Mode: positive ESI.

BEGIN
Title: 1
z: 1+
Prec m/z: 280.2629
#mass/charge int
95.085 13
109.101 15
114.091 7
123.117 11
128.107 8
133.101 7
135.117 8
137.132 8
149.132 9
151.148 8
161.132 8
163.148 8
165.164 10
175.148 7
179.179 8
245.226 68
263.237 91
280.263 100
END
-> Composition C18H34NO+; not identified further. Likely class: Fatty Acyls. tR 525 s.
Peak formulas, by exact mass: 280.263 C18H34NO+ (precursor) | 263.237 C18H31O+ loss of NH3 | 245.226 C18H29+ loss of H2O + NH3 | 179.179 C13H23+ | 165.164 C12H21+ | 163.148 C12H19+ | 151.148 C11H19+ | 149.132 C11H17+ | 137.132 C10H17+ | 135.117 C10H15+ | 133.101 C10H13+ | 128.107 C7H14NO+ | 123.117 C9H15+ | 114.091 C6H12NO+ | 109.101 C8H13+ | 95.085 C7H11+

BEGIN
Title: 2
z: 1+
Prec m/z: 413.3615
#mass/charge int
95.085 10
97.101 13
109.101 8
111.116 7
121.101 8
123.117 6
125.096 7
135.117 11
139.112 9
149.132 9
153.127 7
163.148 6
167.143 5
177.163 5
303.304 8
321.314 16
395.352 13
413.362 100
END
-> Lipid MG 22:1 (C25H48O4, [M+H]+); chains and positions are not fixed. tR 542 s.
Peak formulas, by exact mass: 413.362 C25H49O4+ (precursor) | 395.352 C25H47O3+ loss of H2O | 321.314 C22H41O+ loss of C3H8O3 | 303.304 C22H39+ | 177.163 C13H21+ | 167.143 C11H19O+ | 163.148 C12H19+ | 153.127 C10H17O+ | 149.132 C11H17+ | 139.112 C9H15O+ | 135.117 C10H15+ | 125.096 C8H13O+ | 123.117 C9H15+ | 121.101 C9H13+ | 111.116 C8H15+ | 109.101 C8H13+ | 97.101 C7H13+ | 95.085 C7H11+

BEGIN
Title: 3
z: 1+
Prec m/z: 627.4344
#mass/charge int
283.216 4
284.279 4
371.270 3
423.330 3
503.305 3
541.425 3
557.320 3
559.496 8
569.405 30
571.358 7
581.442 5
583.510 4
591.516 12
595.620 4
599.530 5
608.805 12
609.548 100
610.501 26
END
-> No annotation. tR 557 s.

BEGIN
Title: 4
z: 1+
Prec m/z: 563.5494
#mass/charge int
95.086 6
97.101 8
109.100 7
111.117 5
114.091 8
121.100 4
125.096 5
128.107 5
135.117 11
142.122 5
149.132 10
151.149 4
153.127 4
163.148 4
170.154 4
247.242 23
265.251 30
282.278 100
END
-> Composition C36H71N2O2+; not identified further. Likely class: Fatty Acyls. tR 594 s.
Peak formulas, by exact mass: 282.278 C18H36NO+ | 265.251 C18H33O+ | 247.242 C18H31+ | 170.154 C10H20NO+ | 149.132 C11H17+ | 142.122 C8H16NO+ | 135.117 C10H15+ | 128.107 C7H14NO+ | 125.096 C8H13O+ | 121.100 C9H13+ | 114.091 C6H12NO+ | 111.117 C8H15+ | 109.100 C8H13+ | 97.101 C7H13+ | 95.086 C7H11+

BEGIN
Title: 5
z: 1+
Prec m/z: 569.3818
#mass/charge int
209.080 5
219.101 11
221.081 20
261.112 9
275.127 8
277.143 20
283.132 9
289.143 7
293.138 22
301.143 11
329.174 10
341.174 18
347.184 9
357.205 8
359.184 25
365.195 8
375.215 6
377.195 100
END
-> Likely formula C35H52O6 ([M+H]+, ion C35H53O6+). tR 543 s.
Peak formulas, by exact mass: 377.195 C21H29O6+ | 375.215 C22H31O5+ | 365.195 C20H29O6+ | 359.184 C21H27O5+ | 357.205 C22H29O4+ | 347.184 C20H27O5+ | 341.174 C21H25O4+ | 329.174 C20H25O4+ | 301.143 C18H21O4+ | 293.138 C16H21O5+ | 289.143 C17H21O4+ | 283.132 C18H19O3+ | 277.143 C16H21O4+ | 275.127 C16H19O4+ | 261.112 C15H17O4+ | 221.081 C12H13O4+ | 219.101 C13H15O3+ | 209.080 C11H13O4+

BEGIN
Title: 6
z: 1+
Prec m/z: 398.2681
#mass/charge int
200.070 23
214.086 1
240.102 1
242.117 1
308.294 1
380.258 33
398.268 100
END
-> Likely formula C25H35NO3 ([M+H]+, ion C25H36NO3+). tR 576 s.
Peak formulas, by exact mass: 398.268 C25H36NO3+ (precursor) | 380.258 C25H34NO2+ loss of H2O | 200.070 C12H10NO2+

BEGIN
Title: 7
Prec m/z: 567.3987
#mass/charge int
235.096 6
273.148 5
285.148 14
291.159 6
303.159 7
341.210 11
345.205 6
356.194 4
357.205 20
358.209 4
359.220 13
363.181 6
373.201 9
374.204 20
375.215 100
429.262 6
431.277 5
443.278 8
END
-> No confident match or formula. tR 574 s.

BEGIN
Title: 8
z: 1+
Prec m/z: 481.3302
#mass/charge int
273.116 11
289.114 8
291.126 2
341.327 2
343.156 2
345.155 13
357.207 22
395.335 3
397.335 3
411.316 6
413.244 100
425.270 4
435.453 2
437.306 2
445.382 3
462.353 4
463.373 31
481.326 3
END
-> No confident match or formula. tR 565 s.

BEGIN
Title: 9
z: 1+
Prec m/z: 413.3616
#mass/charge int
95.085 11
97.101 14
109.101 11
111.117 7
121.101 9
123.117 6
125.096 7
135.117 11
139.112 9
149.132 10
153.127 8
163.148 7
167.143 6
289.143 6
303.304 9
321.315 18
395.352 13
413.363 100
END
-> Lipid MG 22:1 (C25H48O4, [M+H]+); chains and positions are not fixed. tR 524 s.
Peak formulas, by exact mass: 413.363 C25H49O4+ (precursor) | 395.352 C25H47O3+ loss of H2O | 321.315 C22H41O+ loss of C3H8O3 | 303.304 C22H39+ | 167.143 C11H19O+ | 163.148 C12H19+ | 153.127 C10H17O+ | 149.132 C11H17+ | 139.112 C9H15O+ | 135.117 C10H15+ | 125.096 C8H13O+ | 123.117 C9H15+ | 121.101 C9H13+ | 111.117 C8H15+ | 109.101 C8H13+ | 97.101 C7H13+ | 95.085 C7H11+

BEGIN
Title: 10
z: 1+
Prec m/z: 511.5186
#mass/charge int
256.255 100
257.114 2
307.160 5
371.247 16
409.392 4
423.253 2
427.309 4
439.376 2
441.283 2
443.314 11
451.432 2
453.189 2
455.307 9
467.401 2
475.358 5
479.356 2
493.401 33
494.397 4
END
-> Unassigned. tR 571 s.

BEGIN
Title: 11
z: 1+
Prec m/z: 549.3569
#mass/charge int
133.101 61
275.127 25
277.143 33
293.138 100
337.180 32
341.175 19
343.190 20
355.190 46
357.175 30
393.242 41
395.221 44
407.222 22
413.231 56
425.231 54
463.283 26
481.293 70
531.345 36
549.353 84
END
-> Precursor ion composition C35H49O5+; no structure assigned. tR 535 s.
Peak formulas, by exact mass: 549.353 C35H49O5+ (precursor) | 531.345 C35H47O4+ loss of H2O | 481.293 C30H41O5+ loss of C5H8 | 463.283 C30H39O4+ loss of C5H10O | 425.231 C26H33O5+ | 413.231 C25H33O5+ | 407.222 C26H31O4+ | 395.221 C25H31O4+ | 393.242 C26H33O3+ | 355.190 C22H27O4+ | 343.190 C21H27O4+ | 341.175 C21H25O4+ | 337.180 C22H25O3+ | 293.138 C16H21O5+ | 277.143 C16H21O4+ | 275.127 C16H19O4+ | 133.101 C10H13+

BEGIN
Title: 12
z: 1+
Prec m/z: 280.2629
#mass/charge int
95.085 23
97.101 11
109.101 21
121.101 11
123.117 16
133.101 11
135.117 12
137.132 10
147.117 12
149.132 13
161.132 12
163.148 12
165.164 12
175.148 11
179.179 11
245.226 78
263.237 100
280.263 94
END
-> Composition C18H34NO+; not identified further. tR 535 s.
Peak formulas, by exact mass: 280.263 C18H34NO+ (precursor) | 263.237 C18H31O+ loss of NH3 | 245.226 C18H29+ loss of H2O + NH3 | 179.179 C13H23+ | 165.164 C12H21+ | 163.148 C12H19+ | 149.132 C11H17+ | 147.117 C11H15+ | 137.132 C10H17+ | 135.117 C10H15+ | 133.101 C10H13+ | 123.117 C9H15+ | 121.101 C9H13+ | 109.101 C8H13+ | 97.101 C7H13+ | 95.085 C7H11+

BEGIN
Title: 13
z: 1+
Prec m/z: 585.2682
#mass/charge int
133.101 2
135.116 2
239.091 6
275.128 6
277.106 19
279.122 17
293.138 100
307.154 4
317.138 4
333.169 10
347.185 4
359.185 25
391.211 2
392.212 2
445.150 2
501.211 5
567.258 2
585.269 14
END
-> Level 4: C32H41O10+. tR 521 s.
Peak formulas, by exact mass: 585.269 C32H41O10+ (precursor) | 501.211 C27H33O9+ loss of C5H8O | 359.185 C21H27O5+ | 347.185 C20H27O5+ | 333.169 C19H25O5+ | 317.138 C18H21O5+ | 293.138 C16H21O5+ | 279.122 C15H19O5+ | 277.106 C15H17O5+ | 275.128 C16H19O4+ | 239.091 C12H15O5+

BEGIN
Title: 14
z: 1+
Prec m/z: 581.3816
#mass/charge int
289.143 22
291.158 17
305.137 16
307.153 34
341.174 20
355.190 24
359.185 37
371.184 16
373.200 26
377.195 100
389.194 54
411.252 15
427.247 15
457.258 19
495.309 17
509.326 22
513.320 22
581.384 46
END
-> Tentative composition C36H53O6+. tR 543 s.
Peak formulas, by exact mass: 581.384 C36H53O6+ (precursor) | 513.320 C31H45O6+ loss of C5H8 | 509.326 C32H45O5+ loss of C4H8O | 495.309 C31H43O5+ loss of C5H10O | 457.258 C27H37O6+ | 427.247 C26H35O5+ | 411.252 C26H35O4+ | 389.194 C22H29O6+ | 377.195 C21H29O6+ | 373.200 C22H29O5+ | 371.184 C22H27O5+ | 359.185 C21H27O5+ | 355.190 C22H27O4+ | 341.174 C21H25O4+ | 307.153 C17H23O5+ | 305.137 C17H21O5+ | 291.158 C17H23O4+ | 289.143 C17H21O4+

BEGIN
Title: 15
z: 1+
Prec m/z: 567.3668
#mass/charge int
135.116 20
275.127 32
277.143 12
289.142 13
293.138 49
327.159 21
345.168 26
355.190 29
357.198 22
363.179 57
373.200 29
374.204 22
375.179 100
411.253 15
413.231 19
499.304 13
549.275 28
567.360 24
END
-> Composition C35H51O6+; not identified further. tR 527 s.
Peak formulas, by exact mass: 567.360 C35H51O6+ (precursor) | 499.304 C30H43O6+ loss of C5H8 | 413.231 C25H33O5+ | 411.253 C26H35O4+ | 375.179 C21H27O6+ | 373.200 C22H29O5+ | 363.179 C20H27O6+ | 355.190 C22H27O4+ | 345.168 C20H25O5+ | 327.159 C20H23O4+ | 293.138 C16H21O5+ | 289.142 C17H21O4+ | 277.143 C16H21O4+ | 275.127 C16H19O4+ | 135.116 C10H15+

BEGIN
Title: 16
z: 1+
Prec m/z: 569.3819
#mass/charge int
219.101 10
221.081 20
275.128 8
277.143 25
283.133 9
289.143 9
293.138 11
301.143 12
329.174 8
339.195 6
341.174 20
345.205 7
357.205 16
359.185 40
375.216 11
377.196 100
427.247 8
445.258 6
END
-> Likely formula C35H52O6 ([M+H]+, ion C35H53O6+). tR 552 s.
Peak formulas, by exact mass: 445.258 C26H37O6+ | 427.247 C26H35O5+ | 377.196 C21H29O6+ | 375.216 C22H31O5+ | 359.185 C21H27O5+ | 357.205 C22H29O4+ | 345.205 C21H29O4+ | 341.174 C21H25O4+ | 339.195 C22H27O3+ | 329.174 C20H25O4+ | 301.143 C18H21O4+ | 293.138 C16H21O5+ | 289.143 C17H21O4+ | 283.133 C18H19O3+ | 277.143 C16H21O4+ | 275.128 C16H19O4+ | 221.081 C12H13O4+ | 219.101 C13H15O3+

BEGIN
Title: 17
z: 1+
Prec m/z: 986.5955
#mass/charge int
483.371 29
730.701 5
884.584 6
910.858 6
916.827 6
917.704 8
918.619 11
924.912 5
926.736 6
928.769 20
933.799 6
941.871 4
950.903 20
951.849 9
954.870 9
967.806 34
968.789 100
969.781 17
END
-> No annotation. tR 556 s.

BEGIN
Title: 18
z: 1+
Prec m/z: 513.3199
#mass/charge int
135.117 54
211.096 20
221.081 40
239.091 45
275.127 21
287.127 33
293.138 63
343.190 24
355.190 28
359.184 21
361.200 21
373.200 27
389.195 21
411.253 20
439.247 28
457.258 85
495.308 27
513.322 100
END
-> Composition C31H45O6+; not identified further. tR 567 s.
Peak formulas, by exact mass: 513.322 C31H45O6+ (precursor) | 495.308 C31H43O5+ loss of H2O | 457.258 C27H37O6+ loss of C4H8 | 439.247 C27H35O5+ loss of C4H10O | 411.253 C26H35O4+ | 389.195 C22H29O6+ | 373.200 C22H29O5+ | 361.200 C21H29O5+ | 359.184 C21H27O5+ | 355.190 C22H27O4+ | 343.190 C21H27O4+ | 293.138 C16H21O5+ | 287.127 C17H19O4+ | 275.127 C16H19O4+ | 239.091 C12H15O5+ | 221.081 C12H13O4+ | 211.096 C11H15O4+ | 135.117 C10H15+

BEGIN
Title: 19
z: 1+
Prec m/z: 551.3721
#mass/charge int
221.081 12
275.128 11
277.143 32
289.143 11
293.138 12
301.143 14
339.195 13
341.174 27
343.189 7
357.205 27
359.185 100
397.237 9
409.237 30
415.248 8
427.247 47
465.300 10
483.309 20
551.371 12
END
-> Tentative composition C35H51O5+. tR 529 s.
Peak formulas, by exact mass: 551.371 C35H51O5+ (precursor) | 483.309 C30H43O5+ loss of C5H8 | 465.300 C30H41O4+ loss of C5H10O | 427.247 C26H35O5+ | 415.248 C25H35O5+ | 409.237 C26H33O4+ | 397.237 C25H33O4+ | 359.185 C21H27O5+ | 357.205 C22H29O4+ | 343.189 C21H27O4+ | 341.174 C21H25O4+ | 339.195 C22H27O3+ | 301.143 C18H21O4+ | 293.138 C16H21O5+ | 289.143 C17H21O4+ | 277.143 C16H21O4+ | 275.128 C16H19O4+ | 221.081 C12H13O4+

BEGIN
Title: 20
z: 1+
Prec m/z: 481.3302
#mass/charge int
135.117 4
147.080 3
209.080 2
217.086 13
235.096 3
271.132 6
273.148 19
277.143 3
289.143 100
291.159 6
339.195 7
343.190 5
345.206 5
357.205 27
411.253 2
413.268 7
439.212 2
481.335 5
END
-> Formula only (level 4): C31H44O4, [M+H]+. tR 565 s.
Peak formulas, by exact mass: 481.335 C31H45O4+ (precursor) | 413.268 C26H37O4+ loss of C5H8 | 357.205 C22H29O4+ | 345.206 C21H29O4+ | 343.190 C21H27O4+ | 339.195 C22H27O3+ | 291.159 C17H23O4+ | 289.143 C17H21O4+ | 273.148 C17H21O3+ | 271.132 C17H19O3+ | 217.086 C13H13O3+

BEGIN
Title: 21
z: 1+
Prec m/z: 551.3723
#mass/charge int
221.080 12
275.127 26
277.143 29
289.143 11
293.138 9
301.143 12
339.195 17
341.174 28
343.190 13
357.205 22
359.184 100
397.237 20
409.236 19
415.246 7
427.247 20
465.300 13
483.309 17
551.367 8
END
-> Tentative composition C35H51O5+. tR 520 s.
Peak formulas, by exact mass: 551.367 C35H51O5+ (precursor) | 483.309 C30H43O5+ loss of C5H8 | 465.300 C30H41O4+ loss of C5H10O | 427.247 C26H35O5+ | 415.246 C25H35O5+ | 409.236 C26H33O4+ | 397.237 C25H33O4+ | 359.184 C21H27O5+ | 357.205 C22H29O4+ | 343.190 C21H27O4+ | 341.174 C21H25O4+ | 339.195 C22H27O3+ | 301.143 C18H21O4+ | 293.138 C16H21O5+ | 289.143 C17H21O4+ | 277.143 C16H21O4+ | 275.127 C16H19O4+ | 221.080 C12H13O4+

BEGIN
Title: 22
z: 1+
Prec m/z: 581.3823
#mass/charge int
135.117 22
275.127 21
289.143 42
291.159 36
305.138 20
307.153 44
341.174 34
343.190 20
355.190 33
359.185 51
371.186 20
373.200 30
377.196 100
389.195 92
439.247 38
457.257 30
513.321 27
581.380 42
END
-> Tentative composition C36H53O6+. tR 562 s.
Peak formulas, by exact mass: 581.380 C36H53O6+ (precursor) | 513.321 C31H45O6+ loss of C5H8 | 457.257 C27H37O6+ | 439.247 C27H35O5+ | 389.195 C22H29O6+ | 377.196 C21H29O6+ | 373.200 C22H29O5+ | 371.186 C22H27O5+ | 359.185 C21H27O5+ | 355.190 C22H27O4+ | 343.190 C21H27O4+ | 341.174 C21H25O4+ | 307.153 C17H23O5+ | 305.138 C17H21O5+ | 291.159 C17H23O4+ | 289.143 C17H21O4+ | 275.127 C16H19O4+ | 135.117 C10H15+

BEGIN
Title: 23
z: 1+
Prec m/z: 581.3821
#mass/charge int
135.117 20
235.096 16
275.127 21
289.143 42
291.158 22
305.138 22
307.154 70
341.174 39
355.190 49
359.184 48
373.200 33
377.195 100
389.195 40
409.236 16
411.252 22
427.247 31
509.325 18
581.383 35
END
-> Tentative composition C36H53O6+. tR 572 s.
Peak formulas, by exact mass: 581.383 C36H53O6+ (precursor) | 509.325 C32H45O5+ loss of C4H8O | 427.247 C26H35O5+ | 411.252 C26H35O4+ | 409.236 C26H33O4+ | 389.195 C22H29O6+ | 377.195 C21H29O6+ | 373.200 C22H29O5+ | 359.184 C21H27O5+ | 355.190 C22H27O4+ | 341.174 C21H25O4+ | 307.154 C17H23O5+ | 305.138 C17H21O5+ | 291.158 C17H23O4+ | 289.143 C17H21O4+ | 275.127 C16H19O4+ | 235.096 C13H15O4+ | 135.117 C10H15+

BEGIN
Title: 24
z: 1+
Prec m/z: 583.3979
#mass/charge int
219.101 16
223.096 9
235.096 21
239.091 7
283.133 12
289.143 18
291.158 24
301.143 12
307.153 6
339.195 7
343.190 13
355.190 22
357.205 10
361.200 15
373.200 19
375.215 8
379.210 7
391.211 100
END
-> Likely formula C36H54O6 ([M+H]+, ion C36H55O6+). tR 541 s.
Peak formulas, by exact mass: 391.211 C22H31O6+ | 379.210 C21H31O6+ | 375.215 C22H31O5+ | 373.200 C22H29O5+ | 361.200 C21H29O5+ | 357.205 C22H29O4+ | 355.190 C22H27O4+ | 343.190 C21H27O4+ | 339.195 C22H27O3+ | 307.153 C17H23O5+ | 301.143 C18H21O4+ | 291.158 C17H23O4+ | 289.143 C17H21O4+ | 283.133 C18H19O3+ | 239.091 C12H15O5+ | 235.096 C13H15O4+ | 223.096 C12H15O4+ | 219.101 C13H15O3+

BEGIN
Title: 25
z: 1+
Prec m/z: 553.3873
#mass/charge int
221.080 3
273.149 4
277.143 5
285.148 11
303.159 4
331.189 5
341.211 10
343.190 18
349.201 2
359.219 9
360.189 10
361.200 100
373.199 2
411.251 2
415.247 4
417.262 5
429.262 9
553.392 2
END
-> Likely formula C35H52O5 ([M+H]+, ion C35H53O5+). Likely class: Prenol lipids. tR 534 s.
Peak formulas, by exact mass: 553.392 C35H53O5+ (precursor) | 429.262 C26H37O5+ | 417.262 C25H37O5+ | 361.200 C21H29O5+ | 359.219 C22H31O4+ | 343.190 C21H27O4+ | 341.211 C22H29O3+ | 331.189 C20H27O4+ | 303.159 C18H23O4+ | 285.148 C18H21O3+ | 277.143 C16H21O4+
Possible structures for C35H52O5 [M+H]+ (probability): CC(C)=CCCC(C)=CCC12CC3CC(C(C)(C)O)C(CC=C(C)C)(C1=O)C(=O)C(C(=O)C(C)C)(C2=O)C3(C)C, p=0.14 | none of these, p=0.86

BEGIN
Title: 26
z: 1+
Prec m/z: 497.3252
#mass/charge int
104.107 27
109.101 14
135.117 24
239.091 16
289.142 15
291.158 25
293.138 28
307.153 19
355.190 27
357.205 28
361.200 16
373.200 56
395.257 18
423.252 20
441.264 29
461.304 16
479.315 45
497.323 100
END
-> Composition C31H45O5+; not identified further. tR 571 s.
Peak formulas, by exact mass: 497.323 C31H45O5+ (precursor) | 479.315 C31H43O4+ loss of H2O | 461.304 C31H41O3+ loss of 2 H2O | 441.264 C27H37O5+ loss of C4H8 | 423.252 C27H35O4+ loss of C4H10O | 395.257 C26H35O3+ | 373.200 C22H29O5+ | 361.200 C21H29O5+ | 357.205 C22H29O4+ | 355.190 C22H27O4+ | 307.153 C17H23O5+ | 293.138 C16H21O5+ | 291.158 C17H23O4+ | 289.142 C17H21O4+ | 239.091 C12H15O5+ | 135.117 C10H15+ | 109.101 C8H13+

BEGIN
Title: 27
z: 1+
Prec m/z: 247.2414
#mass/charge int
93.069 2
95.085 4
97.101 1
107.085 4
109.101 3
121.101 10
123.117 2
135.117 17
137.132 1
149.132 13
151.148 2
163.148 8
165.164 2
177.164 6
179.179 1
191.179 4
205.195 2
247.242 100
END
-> Composition C18H31+; not identified further. tR 597 s.
Peak formulas, by exact mass: 247.242 C18H31+ (precursor) | 205.195 C15H25+ loss of C3H6 | 191.179 C14H23+ loss of C4H8 | 179.179 C13H23+ loss of C5H8 | 177.164 C13H21+ loss of C5H10 | 165.164 C12H21+ loss of C6H10 | 163.148 C12H19+ loss of C6H12 | 151.148 C11H19+ loss of C7H12 | 149.132 C11H17+ loss of C7H14 | 137.132 C10H17+ | 135.117 C10H15+ | 123.117 C9H15+ | 121.101 C9H13+ | 109.101 C8H13+ | 107.085 C8H11+ | 97.101 C7H13+ | 95.085 C7H11+ | 93.069 C7H9+

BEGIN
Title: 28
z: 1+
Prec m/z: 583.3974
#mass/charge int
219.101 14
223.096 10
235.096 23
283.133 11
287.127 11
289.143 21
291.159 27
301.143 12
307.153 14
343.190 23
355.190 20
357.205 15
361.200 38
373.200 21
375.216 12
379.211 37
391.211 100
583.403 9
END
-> Likely formula C36H54O6 ([M+H]+, ion C36H55O6+). tR 582 s.
Peak formulas, by exact mass: 583.403 C36H55O6+ (precursor) | 391.211 C22H31O6+ | 379.211 C21H31O6+ | 375.216 C22H31O5+ | 373.200 C22H29O5+ | 361.200 C21H29O5+ | 357.205 C22H29O4+ | 355.190 C22H27O4+ | 343.190 C21H27O4+ | 307.153 C17H23O5+ | 301.143 C18H21O4+ | 291.159 C17H23O4+ | 289.143 C17H21O4+ | 287.127 C17H19O4+ | 283.133 C18H19O3+ | 235.096 C13H15O4+ | 223.096 C12H15O4+ | 219.101 C13H15O3+

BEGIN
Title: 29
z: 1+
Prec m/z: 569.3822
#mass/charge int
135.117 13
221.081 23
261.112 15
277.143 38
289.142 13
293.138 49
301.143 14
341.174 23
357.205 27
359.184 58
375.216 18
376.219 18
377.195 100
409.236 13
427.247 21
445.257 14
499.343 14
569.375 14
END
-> Likely formula C35H52O6 ([M+H]+, ion C35H53O6+). tR 563 s.
Peak formulas, by exact mass: 569.375 C35H53O6+ (precursor) | 445.257 C26H37O6+ | 427.247 C26H35O5+ | 409.236 C26H33O4+ | 377.195 C21H29O6+ | 375.216 C22H31O5+ | 359.184 C21H27O5+ | 357.205 C22H29O4+ | 341.174 C21H25O4+ | 301.143 C18H21O4+ | 293.138 C16H21O5+ | 289.142 C17H21O4+ | 277.143 C16H21O4+ | 261.112 C15H17O4+ | 221.081 C12H13O4+ | 135.117 C10H15+

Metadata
Source given for the study: soil microbial community
MS platform: LTQ Orbitrap Velos Pro
Treatment: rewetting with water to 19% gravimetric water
Time: 20 min after wet-up
Material: arid grassland soil
Method: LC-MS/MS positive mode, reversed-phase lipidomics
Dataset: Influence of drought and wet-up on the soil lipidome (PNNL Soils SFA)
